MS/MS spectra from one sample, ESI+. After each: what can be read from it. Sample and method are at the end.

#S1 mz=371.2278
- >20%: 133.0857 [C6H13O3+], 177.1119 [C8H17O4+], 371.2276 [precursor]
- 5-20%: 134.0888, 178.1157, 195.1194, 221.1367 [C10H21O5+], 239.1504 [C10H23O6+], 265.1624, 283.1743 [C12H27O7+ loss of C4H8O2], 327.2003 [C14H31O8+ loss of C2H4O], 328.2032
- <5%: 175.0963, 309.1940
Best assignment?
Ion formula C16H35O9+; adduct and structure open. tR 2.6 min.

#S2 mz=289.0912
- >20%: 167.0328 [C8H7O4+], 169.0490 [C8H9O4+], 195.0258, 197.0453 [C9H9O5+ loss of C3H8O3], 199.0585, 229.0712 [C10H13O6+ loss of C2H4O2]
- 5-20%: 99.0430 [C5H7O2+], 155.0352, 156.0387, 184.0366 [C8H8O5+•], 200.0681, 225.0402 [C10H9O6+ loss of C2H8O2], 230.0756, 287.1441
What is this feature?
Likely formula C12H16O8 ([M+H]+, ion C12H17O8+). tR 2.6 min.

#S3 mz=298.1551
- >20%: 298.1554 [precursor]
- 5-20%: 106.0652 [C7H8N+], 133.0758 [C8H9N2+], 240.1485 [C15H18N3+ loss of C2H2O2]
- <5%: 107.0722 [C7H9N+•], 108.0796 [C7H10N+], 116.0495 [C8H6N+], 118.0651 [C8H8N+], 120.0810 [C8H10N+], 130.0646 [C9H8N+], 134.0779, 148.0750 [C9H10NO+], 223.1230 [C15H15N2+ loss of C2H5NO2], 224.1203 [C16H16O+•]
Annotation?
Likely formula C17H19N3O2 ([M+H]+, ion C17H20N3O2+). tR 2.7 min.

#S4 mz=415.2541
- >20%: 133.0852 [C6H13O3+], 177.1111 [C8H17O4+], 221.1387 [C10H21O5+], 415.2541 [precursor]
- 5-20%: 131.0692 [C6H11O3+], 134.0883, 137.0935, 178.1181, 239.1496 [C10H23O6+], 265.1666, 283.1760 [C12H27O7+], 309.1887 [C14H29O7+], 327.1978, 371.2262 [C16H35O9+ loss of C2H4O]
Identity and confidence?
Formula C18H38O10, ion [M+H]+. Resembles Nonaethylene glycol (C(COCCOCCOCCOCCO)OCCOCCOCCOCCO) but not peak for peak; possibly an isomer. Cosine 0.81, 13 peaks. tR 2.7 min.

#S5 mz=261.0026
- >20%: 182.0841 [C12H10N2+•], 261.0026 [precursor]
- 5-20%: 154.0650 [C11H8N+], 181.0756 [C12H9N2+ loss of HBr], 185.1143, 197.0706
- <5%: 141.0568, 155.0723, 183.0857, 198.0744, 214.0727, 219.9758, 221.9701
Which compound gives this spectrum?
Likely formula C12H9BrN2 ([M+H]+, ion C12H10BrN2+). Class: Harmala alkaloids. tR 2.8 min.
Candidates for C12H9BrN2 [M+H]+, with the chance of each: 7-bromo-1-methyl-9H-pyrido[3,4-b]indole, Cc1nccc2c1[nH]c1cc(Br)ccc12 (36%); 6-bromo-1-methyl-9H-pyrido[3,4-b]indole, Cc1nccc2c1[nH]c1ccc(Br)cc12 (14%); other (50%)

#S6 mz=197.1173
- >20%: 133.1008 [C10H13+ loss of CH2O2 + H2O], 135.1165 [C10H15+ loss of CH2O3], 161.0960 [C11H13O+ loss of 2 H2O], 179.1067 [C11H15O2+ loss of H2O], 197.1173 [precursor]
- 5-20%: 91.0544 [C7H7+], 105.0696 [C8H9+ loss of C3H8O3], 107.0853 [C8H11+ loss of C3H6O3], 151.1108 [C10H15O+ loss of CH2O2], 180.1093
- <5%: 115.0537, 119.0854 [C9H11+ loss of C2H6O3], 134.1048, 137.0610
Identity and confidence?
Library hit: Loliolide; C11H16O3; [M+H]+; C1(O)CC(C)(C)C2=CC(=O)OC2(C)C1. Compound class: Benzofurans. tR 2.8 min.

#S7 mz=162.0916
- >20%: 105.0697 [C8H9+ loss of C2H3NO], 115.0534 [C9H7+ loss of CH5NO], 162.0914 [precursor]
- 5-20%: 91.0561, 103.0527, 117.0695 [C9H9+ loss of CH3NO], 118.0656 [C8H8N+ loss of C2H4O], 119.0740 [C8H9N+•], 134.0976
- <5%: 106.0733, 107.0486 [C7H7O+ loss of C3H5N], 107.0713, 133.0990, 135.0784
What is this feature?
Ion formula C10H12NO+; adduct and structure open. tR 2.8 min.

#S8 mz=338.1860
- >20%: 240.1489 [C15H18N3+ loss of C5H6O2], 338.1859 [precursor]
- 5-20%: 133.0755 [C8H9N2+], 148.0748 [C9H10NO+], 223.1219 [C15H15N2+], 320.1765 [C20H22N3O+ loss of H2O]
- <5%: 107.0734 [C7H9N+•], 108.0800 [C7H10N+], 116.0500 [C8H6N+], 146.0954 [C10H12N+], 188.1069 [C12H14NO+], 224.1181 [C14H14N3+], 241.1513, 336.1667
Best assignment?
Likely formula C20H23N3O2 ([M+H]+, ion C20H24N3O2+). tR 2.8 min.

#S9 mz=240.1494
- >20%: 240.1496 [precursor]
- 5-20%: 106.0641 [C7H8N+ from *Nc1ccccc1C], 108.0801 [C7H10N+ from *Nc1ccccc1C], 116.0493 [C8H6N+], 133.0759 [C8H9N2+ from *C(N)=Nc1ccccc1C], 162.0903, 223.1219 [C15H15N2+ loss of NH3]
- <5%: 93.0576 [C6H7N+•], 107.0694, 133.1028, 134.0773, 163.1324, 208.0994 [C14H12N2+•], 224.1230
Identity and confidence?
Ditolylguanidine, Cc1ccccc1N=C(N)Nc1ccccc1C; C15H17N3, [M+H]+. No standard was run. Class: Benzene and substituted derivatives. tR 2.8 min.
Candidates for C15H17N3 [M+H]+, with the chance of each: Ditolylguanidine, Cc1ccccc1N=C(N)Nc1ccccc1C (96%); other (4%)

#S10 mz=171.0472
- >20%: 91.0543 [C7H7+ loss of CH4O2S], 171.0476 [precursor]
- 5-20%: 92.0622 [C7H8+•], 107.0517, 107.0845 [C8H11+ loss of O2S], 109.1008, 111.0432 [C6H7O2+ loss of C2H4S]
What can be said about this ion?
Likely formula C8H10O2S ([M+H]+, ion C8H11O2S+). tR 2.9 min.
Candidates for C8H10O2S [M+H]+, with the chance of each: methyl p-tolyl sulfone, Cc1ccc(S(C)(=O)=O)cc1 (34%); 1-methyl-2-methylsulfonylbenzene, Cc1ccccc1S(C)(=O)=O (7%); other (59%)

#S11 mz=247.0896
- >20%: 188.0527 [C11H10NS+ loss of C2H5NO]
- 5-20%: 173.0285 [C10H7NS+•], 186.0372 [C11H8NS+ loss of C2H7NO], 189.0557, 190.0491, 205.0780 [C11H13N2S+ loss of C2H2O], 217.0789 [C12H13N2S+ loss of CH2O], 247.0905 [precursor]
- <5%: 120.0785, 129.0688, 130.0644, 132.0820, 174.0310, 193.0863
Annotation?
Likely formula C13H14N2OS ([M+H]+, ion C13H15N2OS+). tR 2.9 min.
Candidates for C13H14N2OS [M+H]+, with the chance of each: CC(=O)NC(Cc1ccccc1)c1nccs1 (in silico) (18%); other (82%)

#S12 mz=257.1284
- >20%: 200.0941 [C12H12N2O+•], 228.0910, 229.0961 [C13H13N2O2+ loss of C2H4], 229.1334 [C14H17N2O+ loss of CO], 241.0973 [C14H13N2O2+ loss of CH4], 242.1059 [C14H14N2O2+•], 257.1295 [precursor]
- 5-20%: 168.0791, 185.1064 [C12H13N2+ loss of C3H4O2], 199.0877 [C12H11N2O+ loss of C3H6O], 201.1395 [C13H17N2+ loss of C2O2], 213.1033 [C13H13N2O+ loss of C2H4O], 214.1110 [C13H14N2O+•], 240.1008 [C15H14NO2+ loss of NH3]
Identity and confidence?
Ion formula C15H17N2O2+; adduct and structure open. tR 3.1 min.

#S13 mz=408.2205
- >20%: 152.0529 [C8H10NS+], 208.0799 [C11H14NOS+], 340.1731 [C21H26NOS+ loss of CH8O3], 358.1833 [C21H28NO2S+ loss of CH6O2], 372.1983 [C22H30NO2S+ loss of 2 H2O], 390.2095 [C22H32NO3S+ loss of H2O], 391.2117, 406.2404, 408.2206 [precursor]
- 5-20%: 154.0686 [C8H12NS+], 194.0627 [C10H12NOS+], 234.0938 [C13H16NOS+], 236.0732 [C12H14NO2S+], 268.1008 [C13H18NO3S+]
Best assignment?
Ion formula C22H34NO4S+; adduct and structure open. tR 3.4 min.

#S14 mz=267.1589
- >20%: 137.0594 [C8H9O2+], 203.1454, 221.1541 [C14H21O2+ loss of CH2O2], 249.1484 [C15H21O3+ loss of H2O]
- 5-20%: 107.0847 [C8H11+], 109.0638 [C7H9O+], 133.1022 [C10H13+], 143.0835, 161.0944, 175.1451, 213.1324, 232.1427, 250.1516, 267.1603 [precursor]
Annotation?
Ion formula C15H23O4+; adduct and structure open. tR 3.5 min.

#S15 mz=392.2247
- >20%: 152.0524 [C8H10NS+], 178.0674 [C10H12NS+], 342.1876 [C21H28NOS+ loss of CH6O2], 356.2025 [C22H30NOS+ loss of 2 H2O], 374.2144 [C22H32NO2S+ loss of H2O], 392.2232 [precursor]
- 5-20%: 97.0099 [C5H5S+], 166.0687 [C9H12NS+], 168.0478 [C8H10NOS+], 179.0739 [C7H15O3S+], 192.0826, 324.1787 [C21H26NS+ loss of CH8O3], 375.2171, 390.2093
What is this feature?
Ion formula C22H34NO3S+; adduct and structure open. tR 3.7 min.

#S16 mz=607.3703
- >20%: 128.0690, 128.1072 [C7H14NO+], 156.1014 [C8H14NO2+], 207.1127 [C11H15N2O2+], 208.0961 [C11H14NO3+], 225.1231 [C11H17N2O3+], 270.1696 [C14H24NO4+], 355.2593 [C19H35N2O4+], 383.2543 [C20H35N2O5+], 607.3711 [precursor]
- 5-20%: 100.1102, 129.1082, 209.0997, 327.2585
What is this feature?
Likely formula C31H50N4O8 ([M+H]+, ion C31H51N4O8+). Class: Peptidomimetics. tR 4.0 min.

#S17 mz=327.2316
- >20%: 173.1322 [C13H17+], 267.2114 [C20H27+ loss of C2H4O2], 268.2126
- 5-20%: 143.0852 [C11H11+], 155.0833, 169.0974, 174.1351, 183.1155 [C14H15+], 197.1317 [C15H17+], 211.1478 [C16H19+], 224.1548 [C17H20+•], 225.1611, 237.1657, 327.2326 [precursor]
Annotation?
Ion formula C22H31O2+; adduct and structure open. tR 4.2 min.

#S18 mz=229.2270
- >20%: 130.1591 [C8H20N+ loss of C5H9NO], 229.2274 [precursor]
- 5-20%: 131.1613, 156.1387 [C9H18NO+ loss of C4H11N], 172.1009
- <5%: 141.0655, 157.1484
What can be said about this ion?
Likely formula C13H28N2O ([M+H]+, ion C13H29N2O+). tR 4.3 min.
Candidates for C13H28N2O [M+H]+, with the chance of each: 1,1,3-tributylurea, CCCCNC(=O)N(CCCC)CCCC (14%); other (86%)

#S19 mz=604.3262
- >20%: 135.0800 [C9H11O+], 209.1167 [C12H17O3+], 493.2607
- 5-20%: 107.0486 [C7H7O+], 136.0844, 210.1202, 419.2254, 494.2602, 604.3221 [precursor]
- <5%: 208.0951, 358.1507, 420.2189 [C26H30NO4+]
Which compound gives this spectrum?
Ion formula C36H46NO7+; adduct and structure open. Class: Benzene and substituted derivatives. tR 4.6 min.

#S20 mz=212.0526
- >20%: 109.0102 [C6H5S+], 212.0527 [precursor]
- <5%: 108.0051, 110.0130, 111.0054, 133.9995, 184.0345, 193.9725
What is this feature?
Ion formula C13H10NS+; adduct and structure open. Class: Benzothiazoles. tR 4.9 min.

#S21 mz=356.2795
- >20%: 227.1278 [C12H19O4+]
- 5-20%: 121.0648 [C8H9O+], 165.0912 [C10H13O2+], 228.1317
- <5%: 122.0674, 133.0851, 183.1011, 356.2769 [precursor]
Identity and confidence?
Ion formula C20H38NO4+; adduct and structure open. Class: Benzene and substituted derivatives. tR 5.6 min.

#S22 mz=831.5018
- >20%: 367.2233 [C22H32NaO3+], 369.2371, 427.2448
- 5-20%: 285.2238, 307.2029 [C20H28NaO+], 368.2267, 428.2465, 429.2600, 831.5093 [precursor]
- <5%: 243.2079, 365.2188, 370.2392, 430.2656, 828.5151
What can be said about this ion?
Ion formula C48H72NaO10+; adduct and structure open. Class: Prenol lipids. tR 6.5 min.

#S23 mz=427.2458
- >20%: 367.2234 [C22H32NaO3+ loss of C2H4O2], 368.2258, 369.2388 [C22H34NaO3+ loss of C2H2O2]
- 5-20%: 133.0990, 173.1312, 187.1488 [C14H19+], 267.2106 [C20H27+], 285.2170 [C18H30NaO+], 307.2024 [C20H28NaO+], 324.3267, 325.3284
- <5%: 105.0686, 243.2095, 370.2406
What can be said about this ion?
Likely formula C24H36O5 ([M+Na]+, ion C24H36NaO5+). tR 6.5 min.

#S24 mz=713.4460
- >20%: 600.3613, 713.4465 [precursor]
- 5-20%: 135.0766 [C4H11N2O3+], 234.1091, 503.3103, 601.3577, 602.3633, 711.3484
- <5%: 209.1203, 276.1582, 600.4584, 613.3950, 646.2174, 710.4134
Identity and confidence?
Likely formula C37H62N4O8 ([M+Na]+, ion C37H62N4NaO8+). Class: Peptidomimetics. tR 6.7 min.
Candidates for C37H62N4O8 [M+Na]+, with the chance of each: Veraguamide G, C=CCCCC1OC(=O)C(C(C)C)N(C)C(=O)C2CCCN2C(=O)C(C(C)CC)OC(=O)C(C(C)C)N(C)C(=O)C(C(C)C)N=C(O)C1C (32%); C=CCCCCC1OC(=O)C(C(C)C)N(C)C(=O)C2CCCN2C(=O)C(C(C)CC)OC(=O)C(C(C)C)NC(=O)C(C(C)C)NC(=O)C1C (in silico) (5%); other (63%)

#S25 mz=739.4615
- >20%: 626.3774, 739.4612 [precursor]
- 5-20%: 234.1100 [C11H17NNaO3+], 288.1546, 627.3804
- <5%: 347.1940, 397.2469, 415.2547, 518.2842, 529.3246, 612.3621, 613.3577, 628.3823, 718.4777
What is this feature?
Likely formula C39H64N4O8 ([M+Na]+, ion C39H64N4NaO8+). Class: Peptidomimetics. tR 6.9 min.
Candidates for C39H64N4O8 [M+Na]+, with the chance of each: Veraguamide E, C#CCCCC1OC(=O)C(C(C)C)N(C)C(=O)C2CCCN2C(=O)C(C(C)CC)OC(=O)C(C(C)CC)N(C)C(=O)C(C(C)CC)NC(=O)C1C (19%); C#CCCCCC1OC(=O)C(C(C)C)N(C)C(=O)C2CCCN2C(=O)C(C(C)CC)OC(=O)C(C(C)CC)N(C)C(=O)C(C(C)C)NC(=O)C1C (in silico) (4%); C#CCCCCC1OC(=O)C(C(C)CC)N(C)C(=O)C2CCCN2C(=O)C(C(C)CC)OC(=O)C(C(C)C)N(C)C(=O)C(C(C)C)NC(=O)C1C (in silico) (3%); other (74%)

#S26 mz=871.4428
- >20%: 135.0798 [C9H11O+], 209.1173 [C12H17O3+], 493.2575 [C30H37O6+]
- 5-20%: 107.0482 [C7H7O+], 136.0841, 173.0947, 210.1186, 325.1757, 419.2204 [C27H31O4+], 494.2610, 703.3610 [C45H51O7+], 704.3644
- <5%: 420.2233, 778.3990
What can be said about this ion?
Likely formula C54H62O10 ([M+H]+, ion C54H63O10+). Class: Benzene and substituted derivatives. tR 7.0 min.
Candidates for C54H62O10 [M+H]+, with the chance of each: CC(C)(c1ccc(O)cc1)c1ccc(OCC(O)COc2ccc(C(C)(C)c3ccc(OCC(O)COc4ccc(C(C)(C)c5ccc(OCC(O)CO)cc5)cc4)cc3)cc2)cc1 (in silico) (19%); other (81%)

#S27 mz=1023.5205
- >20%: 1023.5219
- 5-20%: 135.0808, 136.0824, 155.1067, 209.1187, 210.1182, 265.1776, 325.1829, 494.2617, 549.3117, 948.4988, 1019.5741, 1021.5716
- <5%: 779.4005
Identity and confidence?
No confident match or formula. tR 8.1 min.

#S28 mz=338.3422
- >20%: 321.3157 [C22H41O+ loss of NH3], 338.3421 [precursor]
- 5-20%: 135.1164 [C10H15+], 303.3045 [C22H39+ loss of H2O + NH3], 322.3187
- <5%: 111.0814, 111.1168 [C8H15+], 121.1015 [C9H13+], 149.1317 [C11H17+], 163.1459, 177.1635 [C13H21+], 198.1846 [C12H24NO+], 268.2646 [C17H34NO+ loss of C5H10], 282.2778 [C18H36NO+ loss of C4H8]
What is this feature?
Level 3: C22H43NO | [M+H]+ | FA 22:1 amide or isomer. tR 10.1 min.

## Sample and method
Species: Cyanobacteria
Acquired on: maXis
Dataset: Cyanobacteria Plate 32 33 34
